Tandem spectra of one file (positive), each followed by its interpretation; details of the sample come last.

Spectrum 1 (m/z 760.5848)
86.098[0.18] / 111.078[0.10] / 156.984[0.03] / 184.073[1.00] (C5H15NO4P+) / 185.075[0.17] / 267.009[0.03] / 283.039[0.02] / 343.010[0.08] / 760.577[0.60] (C42H83NO8P+ (precursor))
Call: Level 3: PC 34:1 | C42H82NO8P | [M+H]+. Only the total of carbons and double bonds is known.

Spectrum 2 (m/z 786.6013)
64.977[0.04] / 86.097[0.06] (C5H12N+) / 124.999[0.05] (C2H6O4P+) / 183.928[0.02] / 184.073[1.00] (C5H15NO4P+) / 185.073[0.04] / 446.908[0.02] / 727.390[0.02] / 768.657[0.03] / 786.598[0.45] (C44H85NO8P+ (precursor))
Call: [M+H]+ of PC 36:2, C44H84NO8P (rule-based lipid annotation). Sum composition; the individual chains are not resolved.

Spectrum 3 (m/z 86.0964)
40.969[0.28] / 41.039[1.00] (C3H5+ loss of C2H7N) / 56.050[0.50] (C3H6N+ loss of C2H6) / 57.937[0.65] / 68.936[0.54] / 69.071[0.67] (C5H9+ loss of NH3) / 86.095[0.33] (C5H12N+ (precursor))
Call: C5H12N+; most likely C5H11N as [M+H]+. No structure assigned.
Ranked candidates for C5H11N [M+H]+: Cyclopentylamine, NC1CCCC1: 26%; Piperidine, C1CCNCC1: 9%; other: 65%

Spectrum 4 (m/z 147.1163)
55.053[0.17] (C4H7+ loss of C7H8) / 57.935[0.91] / 61.039[0.36] / 79.055[0.51] (C6H7+ loss of C5H8) / 81.069[0.33] (C6H9+ loss of C5H6) / 86.941[0.23] / 91.054[1.00] (C7H7+ loss of C4H8) / 105.069[0.97] (C8H9+ loss of C3H6) / 119.084[0.74] / 147.113[0.18]
Call: The ion is C11H15+.

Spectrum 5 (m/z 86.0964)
41.038[0.53] (C3H5+ loss of C2H7N) / 43.019[0.14] / 44.050[0.34] (C2H6N+ loss of C3H6) / 55.935[0.28] / 56.935[0.20] / 57.934[0.25] / 57.941[0.14] / 58.064[0.50] (C3H8N+ loss of C2H4) / 69.069[0.26] (C5H9+ loss of NH3) / 86.098[1.00]
Call: C5H12N+; most likely C5H11N as [M+H]+. No structure assigned.
Ranked candidates for C5H11N [M+H]+: Piperidine, C1CCNCC1: 13%; 2-Methylpyrrolidine, CC1CCCN1: 4%; other: 83%

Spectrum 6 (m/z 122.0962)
42.034[0.13] (C2H4N+ loss of C6H8) / 67.055[0.13] (C5H7+ loss of C3H5N) / 77.037[0.08] / 79.055[0.24] (C6H7+ loss of C2H5N) / 81.071[0.37] (C6H9+ loss of C2H3N) / 94.040[0.09] / 95.042[0.16] / 106.066[0.14] (C7H8N+ loss of CH4) / 107.073[0.22] / 122.097[1.00] (C8H12N+ (precursor))
Call: The ion is C8H12N+. Class: Pyridines and derivatives.

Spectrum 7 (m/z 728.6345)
121.099[0.42] / 125.130[0.39] / 161.121[0.36] / 201.161[1.00] / 203.180[0.68] (C15H23+) / 369.348[1.00] / 378.902[0.24] / 517.375[0.31] / 538.137[0.25] / 540.881[0.52]
Call: The ion is best explained as C50H82NO2+.

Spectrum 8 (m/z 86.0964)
41.040[1.00] (C3H5+ loss of C2H7N) / 44.015[0.20] / 53.941[0.07] / 55.055[0.09] (C4H7+ loss of CH5N) / 56.048[0.11] (C3H6N+ loss of C2H6) / 57.055[0.14] / 57.935[0.42] / 69.071[0.42] (C5H9+ loss of NH3) / 86.098[0.34]
Call: C5H12N+; most likely C5H11N as [M+H]+. No structure assigned.
Ranked candidates for C5H11N [M+H]+: Piperidine, C1CCNCC1: 21%; Cyclopentylamine, NC1CCCC1: 10%; other: 69%

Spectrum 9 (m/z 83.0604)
41.039[1.00] (C3H5+ loss of CH2N2) / 42.035[0.22] (C2H4N+ loss of C2H3N) / 43.054[0.24] (C3H7+ loss of CN2) / 53.939[0.02] / 54.033[0.14] (C3H4N+ loss of CH3N) / 54.947[0.09] / 55.055[0.71] / 79.055[0.03] / 83.061[0.90] (C4H7N2+ (precursor))
Call: C4H7N2+; most likely C4H6N2 as [M+H]+. No structure assigned.

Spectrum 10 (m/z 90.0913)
42.034[0.61] (C2H4N+ loss of C2H8O) / 44.050[1.00] (C2H6N+ loss of C2H6O) / 45.034[0.95] (C2H5O+ loss of C2H7N) / 58.064[0.19] (C3H8N+ loss of CH4O) / 70.067[0.38] / 71.930[0.36] / 72.082[0.41] (C4H10N+ loss of H2O) / 72.937[0.93] / 73.935[0.25] / 90.089[0.12]
Call: C4H12NO+; most likely C4H11NO as [M+H]+. No structure assigned. Class: Organonitrogen compounds.
Ranked candidates for C4H11NO [M+H]+: 2-(ethylamino)ethanol, CCNCCO: 34%; Dimethylethanolamine, CN(C)CCO: 19%; other: 47%

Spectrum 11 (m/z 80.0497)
51.024[0.13] (C4H3+ loss of CH3N) / 53.039[1.00] (C4H5+ loss of HCN) / 53.066[0.03] / 78.042[0.04] / 80.050[0.88] (C5H6N+ (precursor))
Call: The ion is C5H6N+.

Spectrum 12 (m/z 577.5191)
57.070[0.20] (C4H9+) / 81.071[0.18] (C6H9+) / 95.086[0.20] (C7H11+) / 97.101[0.12] (C7H13+) / 98.105[0.08] / 109.102[0.11] (C8H13+) / 121.098[0.08] / 123.117[0.10] (C9H15+) / 313.263[0.09] / 577.516[1.00] (C37H69O4+ (precursor))
Call: The ion is C37H69O4+.

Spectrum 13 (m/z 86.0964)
41.038[0.20] (C3H5+ loss of C2H7N) / 43.055[0.15] (C3H7+ loss of C2H5N) / 44.050[0.26] (C2H6N+ loss of C3H6) / 57.059[0.26] / 57.935[0.14] / 58.064[0.35] (C3H8N+ loss of C2H4) / 67.052[0.26] / 67.934[0.05] / 69.070[0.09] (C5H9+ loss of NH3) / 86.096[1.00] (C5H12N+ (precursor))
Call: C5H12N+; most likely C5H11N as [M+H]+. No structure assigned.
Ranked candidates for C5H11N [M+H]+: pent-1-en-2-amine, C=C(N)CCC: 14%; 1,2-dimethylcyclopropan-1-amine, CC1CC1(C)N: 3%; other: 83%

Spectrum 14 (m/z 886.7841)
74.096[0.14] / 165.163[0.22] (C12H21+) / 264.268[0.12] (C18H34N+) / 589.517[1.00] (C38H69O4+) / 590.515[0.27] (C37H68NO4+) / 599.502[0.61] (C39H67O4+) / 600.496[0.13] (C38H66NO4+) / 601.523[0.12] / 869.753[0.44] (C56H101O6+ loss of NH3) / 886.785[0.61] (C56H104NO6+ (precursor))
Call: The ion is C56H104NO6+. Class: Glycerolipids.

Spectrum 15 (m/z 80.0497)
53.039[0.22] (C4H5+ loss of HCN) / 78.035[0.15] / 78.059[0.01] / 80.050[1.00] (C5H6N+ (precursor))
Call: The ion is C5H6N+.

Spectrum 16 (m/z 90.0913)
42.035[0.44] (C2H4N+ loss of C2H8O) / 44.050[1.00] (C2H6N+ loss of C2H6O) / 55.934[0.10] / 57.058[0.13] / 71.929[0.18] / 72.081[0.37] (C4H10N+ loss of H2O) / 72.938[0.85] / 73.938[0.21]
Call: C4H12NO+; most likely C4H11NO as [M+H]+. No structure assigned. Class: Organonitrogen compounds.
Ranked candidates for C4H11NO [M+H]+: 2-(ethylamino)ethanol, CCNCCO: 34%; Dimethylethanolamine, CN(C)CCO: 19%; other: 47%

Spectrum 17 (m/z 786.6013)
166.061[0.06] (C5H13NO3P+) / 184.073[1.00] (C5H15NO4P+) / 184.787[0.04] / 310.929[0.10] / 481.228[0.07] / 514.893[0.04] / 567.903[0.05] / 719.567[0.08] / 754.626[0.06] / 786.599[0.87] (C44H85NO8P+ (precursor))
Call: PC 36:2, C44H84NO8P, [M+H]+; phosphatidylcholine by its class-specific fragments. Only the total of carbons and double bonds is known.

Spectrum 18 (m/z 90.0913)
44.050[0.45] (C2H6N+ loss of C2H6O) / 45.034[0.83] (C2H5O+ loss of C2H7N) / 46.066[0.24] (C2H8N+ loss of C2H4O) / 56.049[0.18] (C3H6N+ loss of CH6O) / 61.928[0.16] / 70.063[0.43] / 71.927[0.07] / 72.081[1.00] (C4H10N+ loss of H2O) / 72.928[0.41] / 72.937[0.78]
Call: C4H12NO+; most likely C4H11NO as [M+H]+. No structure assigned. Class: Organonitrogen compounds.
Ranked candidates for C4H11NO [M+H]+: 2-(ethylamino)ethanol, CCNCCO: 34%; Dimethylethanolamine, CN(C)CCO: 19%; other: 47%

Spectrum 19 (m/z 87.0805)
42.965[0.27] / 43.018[1.00] (C2H3O+ loss of C3H8) / 45.034[0.17] (C2H5O+ loss of C3H6) / 55.055[0.58] (C4H7+ loss of CH4O) / 69.933[0.22] / 70.940[0.24]
Call: C5H11O+; most likely C5H10O as [M+H]+. No structure assigned. Class: Organooxygen compounds.

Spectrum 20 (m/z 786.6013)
184.073[1.00] (C5H15NO4P+) / 185.078[0.12] / 236.232[0.05] / 446.895[0.05] / 514.889[0.09] / 582.870[0.07] / 599.506[0.04] / 754.385[0.04] / 755.313[0.06] / 786.597[0.65] (C44H85NO8P+ (precursor))
Call: Fragments are those of a phosphatidylcholine. Mass fits PC 36:2, C44H84NO8P, as [M+H]+. Only the total of carbons and double bonds is known.

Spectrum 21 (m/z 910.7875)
147.115[0.23] / 226.948[0.18] / 339.288[0.18] (C21H39O3+) / 563.500[0.23] (C36H67O4+) / 587.512[0.19] / 589.521[0.57] / 611.500[0.64] (C40H67O4+) / 625.519[0.36] (C41H69O4+) / 630.553[0.26] / 910.782[1.00] (C58H104NO6+ (precursor))
Call: The ion is C58H104NO6+. Class: Glycerolipids.

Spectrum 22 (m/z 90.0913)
42.035[0.02] / 44.050[0.29] (C2H6N+ loss of C2H6O) / 45.034[0.19] (C2H5O+ loss of C2H7N) / 46.065[0.12] (C2H8N+ loss of C2H4O) / 55.934[0.11] / 72.081[1.00] (C4H10N+ loss of H2O) / 72.936[0.65] / 72.960[0.03] / 73.012[0.06]
Call: C4H12NO+; most likely C4H11NO as [M+H]+. No structure assigned. Class: Organonitrogen compounds.
Ranked candidates for C4H11NO [M+H]+: 2-(ethylamino)ethanol, CCNCCO: 34%; Dimethylethanolamine, CN(C)CCO: 19%; other: 47%

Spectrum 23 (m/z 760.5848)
60.081[0.06] (C3H10N+) / 133.084[0.06] / 184.072[1.00] (C5H15NO4P+) / 265.244[0.05] / 311.302[0.03] / 442.919[0.06] / 501.027[0.02] / 624.840[0.05] / 693.552[0.04] / 760.579[0.55] (C42H83NO8P+ (precursor))
Call: PC 34:1, C42H82NO8P, [M+H]+; phosphatidylcholine by its class-specific fragments. Sum composition; the individual chains are not resolved.

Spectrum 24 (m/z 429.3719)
57.070[0.35] (C4H9+) / 64.016[0.15] / 69.071[0.17] (C5H9+) / 71.084[0.28] (C5H11+) / 85.102[0.26] (C6H13+) / 163.109[0.44] / 165.090[1.00] (C10H13O2+) / 171.116[0.16] (C13H15+) / 202.132[0.15] / 240.094[0.15]
Call: The ion is C29H49O2+.

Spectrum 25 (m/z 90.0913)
44.050[0.20] (C2H6N+ loss of C2H6O) / 45.034[1.00] (C2H5O+ loss of C2H7N) / 71.929[0.36] / 72.081[0.19] (C4H10N+ loss of H2O) / 72.937[0.64] / 73.938[0.10]
Call: C4H12NO+; most likely C4H11NO as [M+H]+. No structure assigned. Class: Organonitrogen compounds.
Ranked candidates for C4H11NO [M+H]+: 2-(ethylamino)ethanol, CCNCCO: 34%; Dimethylethanolamine, CN(C)CCO: 19%; other: 47%

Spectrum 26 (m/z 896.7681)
135.115[0.06] / 269.218[0.07] / 311.237[0.13] (C22H31O+) / 551.501[1.00] (C35H67O4+) / 552.508[0.17] / 577.516[0.08] (C37H69O4+) / 623.501[0.45] (C41H67O4+) / 828.711[0.53] (C52H94NO6+ loss of C5H8) / 879.741[0.08] (C57H99O6+ loss of NH3) / 896.765[0.40] (C57H102NO6+ (precursor))
Call: The ion is C57H102NO6+. Class: Glycerolipids.

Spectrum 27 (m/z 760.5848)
86.099[0.06] / 147.064[0.06] (C6H11O4+) / 184.072[1.00] (C5H15NO4P+) / 185.033[0.05] / 185.072[0.10] / 420.887[0.05] / 699.362[0.04] / 699.386[0.03] / 729.622[0.05] / 760.580[0.71] (C42H83NO8P+ (precursor))
Call: phosphatidylcholine; PC 34:1; C42H82NO8P; [M+H]+. Sum composition; the individual chains are not resolved.

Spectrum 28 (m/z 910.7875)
115.053[0.53] (C9H7+) / 187.148[0.40] (C14H19+) / 217.192[0.37] / 287.243[0.37] / 589.523[1.00] / 601.515[0.85] (C39H69O4+) / 614.518[0.50] (C39H68NO4+) / 623.498[0.42] (C41H67O4+) / 625.511[0.42] / 893.756[0.46] (C58H101O6+ loss of NH3)
Call: The ion is C58H104NO6+. Class: Glycerolipids.

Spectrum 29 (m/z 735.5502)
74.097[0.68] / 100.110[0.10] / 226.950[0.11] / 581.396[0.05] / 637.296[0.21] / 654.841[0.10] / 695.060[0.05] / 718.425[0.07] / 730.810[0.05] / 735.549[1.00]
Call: Not annotated.

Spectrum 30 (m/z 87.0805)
41.039[0.32] (C3H5+ loss of C2H6O) / 43.017[0.24] (C2H3O+ loss of C3H8) / 45.034[0.51] (C2H5O+ loss of C3H6) / 46.065[0.59] / 55.053[0.19] (C4H7+ loss of CH4O) / 55.934[0.47] / 56.942[0.10] / 69.932[0.17] / 70.943[0.52] / 71.048[1.00] (C4H7O+ loss of CH4)
Call: C5H11O+; most likely C5H10O as [M+H]+. No structure assigned.
Ranked candidates for C5H10O [M+H]+: 2-methylbutanal, CCC(C)C=O: 25%; Cyclopentanol, OC1CCCC1: 6%; Isovaleraldehyde, CC(C)CC=O: 6%; Pivaldehyde, CC(C)(C)C=O: 3%; other: 60%

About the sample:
Organism or sample type: Homo sapiens
MS platform: 6545 Q-TOF LC/MS
Title: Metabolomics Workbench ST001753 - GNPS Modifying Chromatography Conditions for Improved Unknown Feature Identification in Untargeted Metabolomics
Tags: GNPS
